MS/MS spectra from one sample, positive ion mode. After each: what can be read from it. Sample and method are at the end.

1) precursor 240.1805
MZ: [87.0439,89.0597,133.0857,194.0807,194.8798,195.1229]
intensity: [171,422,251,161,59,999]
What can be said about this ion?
C10H26NO5+; most likely C10H22O5 as [M+NH4]+. No structure assigned. Class: Organooxygen compounds. Confidence 0.93. Eluted at 32 s.
Peaks: 87.0439 = C4H7O2+ | 89.0597 = C4H9O2+ | 195.1229 = C8H19O5+ (C2H7N lost)
Candidates for C10H22O5 [M+NH4]+, with the chance of each: 3,6,9,12-Tetraoxatetradecan-1-ol, CCOCCOCCOCCOCCO (43%) | not listed (57%)

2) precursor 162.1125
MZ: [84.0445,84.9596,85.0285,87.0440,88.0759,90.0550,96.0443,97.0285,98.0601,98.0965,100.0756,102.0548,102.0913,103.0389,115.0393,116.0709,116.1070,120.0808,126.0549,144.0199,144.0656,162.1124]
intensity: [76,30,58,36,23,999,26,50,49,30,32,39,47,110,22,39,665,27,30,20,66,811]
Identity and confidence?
Ion formula C7H16NO3+; adduct and structure open. Confidence 1.00. Eluted at 20 s.
Peaks: 84.0445 = C4H6NO+ (C3H10O2 lost) | 85.0285 = C4H5O2+ (C3H11NO lost) | 90.0550 = C3H8NO2+ (C4H8O lost) | 98.0601 = C5H8NO+ (C2H8O2 lost) | 102.0913 = C5H12NO+ (C2H4O2 lost) | 103.0389 = C4H7O3+ (C3H9N lost) | 116.1070 = C6H14NO+ (CH2O2 lost) | 162.1124 = precursor

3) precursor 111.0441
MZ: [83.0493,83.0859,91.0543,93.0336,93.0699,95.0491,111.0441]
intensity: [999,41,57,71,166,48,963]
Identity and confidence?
Ion formula C6H7O2+; adduct and structure open. Confidence 1.00. Eluted at 47 s.
Peaks: 83.0493 = C5H7O+ (CO lost) | 93.0336 = C6H5O+ (H2O lost) | 111.0441 = precursor

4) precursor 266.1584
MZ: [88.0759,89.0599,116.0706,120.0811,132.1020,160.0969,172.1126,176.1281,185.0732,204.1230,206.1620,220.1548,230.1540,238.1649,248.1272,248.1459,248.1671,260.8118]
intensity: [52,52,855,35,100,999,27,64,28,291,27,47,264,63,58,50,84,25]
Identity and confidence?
C11H24NO6+; most likely C11H23NO6 as [M+H]+. No structure assigned. Class: Carboxylic acids and derivatives. Confidence 0.94. Eluted at 37 s.
Peaks: 88.0759 = C4H10NO+ | 89.0599 = C4H9O2+ | 116.0706 = C5H10NO2+ | 132.1020 = C6H14NO2+ | 160.0969 = C7H14NO3+ | 176.1281 = C8H18NO3+ (C3H6O3 lost) | 204.1230 = C9H18NO4+ (C2H6O2 lost) | 220.1548 = C10H22NO4+ (CH2O2 lost) | 238.1649 = C10H24NO5+ (CO lost)
Candidates for C11H23NO6 [M+H]+, with the chance of each: O=CN(CCOCCO)CCOCCOCCO (in silico) (12%) | not listed (88%)

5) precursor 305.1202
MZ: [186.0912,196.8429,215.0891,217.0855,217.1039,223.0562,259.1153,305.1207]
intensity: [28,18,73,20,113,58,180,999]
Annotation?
C11H22NaO8+; most likely C11H22O8 as [M+Na]+. No structure assigned. Confidence 0.94. Eluted at 41 s.
Peaks: 215.0891 = C8H16NaO5+ (C3H6O3 lost) | 217.1039 = C8H18NaO5+ (C3H4O3 lost) | 259.1153 = C10H20NaO6+ (CH2O2 lost) | 305.1207 = precursor
Candidates for C11H22O8 [M+Na]+, with the chance of each: O=C(O)C(O)COCCOCCOCCOCCO (in silico) (20%) | not listed (80%)

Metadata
Source given for the study: Homo sapiens
Instrument: Q Exactive
Study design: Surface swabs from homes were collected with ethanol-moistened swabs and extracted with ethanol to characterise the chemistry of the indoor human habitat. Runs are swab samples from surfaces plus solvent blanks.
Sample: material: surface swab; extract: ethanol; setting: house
Project: Homechem LCMS data
